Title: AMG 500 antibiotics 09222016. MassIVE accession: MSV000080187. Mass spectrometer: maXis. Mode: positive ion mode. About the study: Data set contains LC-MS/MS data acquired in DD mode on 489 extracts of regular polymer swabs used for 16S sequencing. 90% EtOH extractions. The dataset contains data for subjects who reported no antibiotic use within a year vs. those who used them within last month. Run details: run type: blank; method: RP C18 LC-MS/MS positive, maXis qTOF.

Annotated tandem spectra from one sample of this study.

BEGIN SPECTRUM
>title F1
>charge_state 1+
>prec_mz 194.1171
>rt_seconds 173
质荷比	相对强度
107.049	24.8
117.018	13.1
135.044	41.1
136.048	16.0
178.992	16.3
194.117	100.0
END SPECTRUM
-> Composition C11H16NO2+; not identified further.
Peak assignments: 107.049 C7H7O+ | 135.044 C8H7O2+ | 194.117 C11H16NO2+ (precursor)

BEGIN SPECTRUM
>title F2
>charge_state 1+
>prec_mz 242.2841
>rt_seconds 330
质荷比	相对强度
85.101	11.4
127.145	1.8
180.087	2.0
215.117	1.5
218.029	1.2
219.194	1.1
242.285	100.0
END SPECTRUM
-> Composition C16H36N+; not identified further. Class: Organonitrogen compounds.
Peak assignments: 85.101 C6H13+ | 242.285 C16H36N+ (precursor)

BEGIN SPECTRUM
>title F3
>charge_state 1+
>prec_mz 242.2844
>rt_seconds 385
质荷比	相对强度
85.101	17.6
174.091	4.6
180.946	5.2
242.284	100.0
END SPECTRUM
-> Composition C16H36N+; not identified further.
Peak assignments: 85.101 C6H13+ | 242.284 C16H36N+ (precursor)

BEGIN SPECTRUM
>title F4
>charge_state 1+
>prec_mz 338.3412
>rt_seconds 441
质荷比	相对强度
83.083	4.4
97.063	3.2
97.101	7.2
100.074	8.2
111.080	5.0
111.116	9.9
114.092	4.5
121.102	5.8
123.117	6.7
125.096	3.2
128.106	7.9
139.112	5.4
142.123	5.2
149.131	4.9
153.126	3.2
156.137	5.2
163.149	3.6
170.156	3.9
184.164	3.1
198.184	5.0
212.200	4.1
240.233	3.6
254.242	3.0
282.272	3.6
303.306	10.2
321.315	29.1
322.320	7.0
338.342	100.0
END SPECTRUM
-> Ion C22H44NO+, likely [M+H]+ of C22H43NO; structure open. Class: Fatty Acyls.
Peak assignments: 97.101 C7H13+ | 111.080 C7H11O+ | 114.092 C6H12NO+ | 121.102 C9H13+ | 123.117 C9H15+ | 125.096 C8H13O+ | 128.106 C7H14NO+ | 139.112 C9H15O+ | 142.123 C8H16NO+ | 198.184 C12H24NO+ | 212.200 C13H26NO+ | 240.233 C15H30NO+ | 303.306 C22H39+ | 321.315 C22H41O+ | 338.342 C22H44NO+ (precursor)

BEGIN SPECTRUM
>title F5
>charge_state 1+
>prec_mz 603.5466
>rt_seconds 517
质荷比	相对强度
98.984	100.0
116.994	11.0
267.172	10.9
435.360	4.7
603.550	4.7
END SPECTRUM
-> Ion C36H76O4P+, likely [M+H]+ of C36H75O4P; structure open. Class: Organic phosphoric acids and derivatives.
Ranked candidates for C36H75O4P [M+H]+: 0.45 tridodecyl phosphate, CCCCCCCCCCCCOP(=O)(OCCCCCCCCCCCC)OCCCCCCCCCCCC | 0.06 tris(2-butyloctyl) phosphate, CCCCCCC(CCCC)COP(=O)(OCC(CCCC)CCCCCC)OCC(CCCC)CCCCCC | 0.06 tris(10-methylundecyl) phosphate, CC(C)CCCCCCCCCOP(=O)(OCCCCCCCCCC(C)C)OCCCCCCCCCC(C)C | 0.05 tris(2,6,8-trimethylnonyl) phosphate, CC(C)CC(C)CCCC(C)COP(=O)(OCC(C)CCCC(C)CC(C)C)OCC(C)CCCC(C)CC(C)C | 0.38 none of these
Peak assignments: 98.984 H4O4P+ | 267.172 C12H28O4P+ | 435.360 C24H52O4P+ | 603.550 C36H76O4P+ (precursor)

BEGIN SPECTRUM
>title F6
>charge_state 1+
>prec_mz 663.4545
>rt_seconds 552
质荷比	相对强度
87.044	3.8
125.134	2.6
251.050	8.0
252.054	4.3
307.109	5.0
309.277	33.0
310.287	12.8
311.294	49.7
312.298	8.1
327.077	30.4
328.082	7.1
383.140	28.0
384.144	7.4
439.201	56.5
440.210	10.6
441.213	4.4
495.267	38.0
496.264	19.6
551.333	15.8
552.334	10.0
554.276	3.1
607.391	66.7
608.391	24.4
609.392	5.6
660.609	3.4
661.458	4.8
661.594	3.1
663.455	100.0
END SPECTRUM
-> Formula C42H63O4P, ion [M+H]+. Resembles Tris(2,4-di-tert-butylphenyl)phosphate (CC(C)(C)c1ccc(OP(=O)(Oc2ccc(C(C)(C)C)cc2C(C)(C)C)Oc2ccc(C(C)(C)C)cc2C(C)(C)C)c(C(C)(C)C)c1) but not peak for peak; possibly an isomer.
Peak assignments: 327.077 C18H16O4P+ | 383.140 C22H24O4P+ | 439.201 C26H32O4P+ | 440.210 C26H33O4P+• | 495.267 C30H40O4P+ | 552.334 C34H49O4P+• | 607.391 C38H56O4P+ | 663.455 C42H64O4P+ (precursor)
